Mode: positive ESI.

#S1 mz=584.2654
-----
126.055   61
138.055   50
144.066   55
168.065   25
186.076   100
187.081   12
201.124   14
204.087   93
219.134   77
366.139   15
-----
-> C23H42N3O14+; most likely C23H41N3O14 as [M+H]+. No structure assigned. Observed at 27 s.
Assigned peaks: m/z 126.055 C6H8NO2+; m/z 138.055 C7H8NO2+; m/z 144.066 C6H10NO3+; m/z 168.065 C8H10NO3+; m/z 186.076 C8H12NO4+; m/z 204.087 C8H14NO5+; m/z 219.134 C9H19N2O4+; m/z 366.139 C14H24NO10+

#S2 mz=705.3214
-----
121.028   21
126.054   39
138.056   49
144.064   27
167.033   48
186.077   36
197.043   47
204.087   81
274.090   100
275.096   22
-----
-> C37H43F2N6O6+ fits the precursor and fragments; [M+H]+ of C37H42F2N6O6. Structure not assigned. Observed at 100 s.
Assigned peaks: m/z 121.028 C7H5O2+; m/z 126.054 C6H8NO2+; m/z 138.056 C4H9FNO3+

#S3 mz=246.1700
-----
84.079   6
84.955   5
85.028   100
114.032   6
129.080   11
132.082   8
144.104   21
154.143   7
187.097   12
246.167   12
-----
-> The ion is C12H24NO4+. Observed at 105 s.
Assigned peaks: m/z 85.028 C4H5O2+; m/z 246.167 precursor

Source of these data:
Species: Mus musculus
MS platform: impact
Material: feces
Genotype: ApoE knockout
Project: ApoE-Knockout Mice Hypoxia Antibiotics
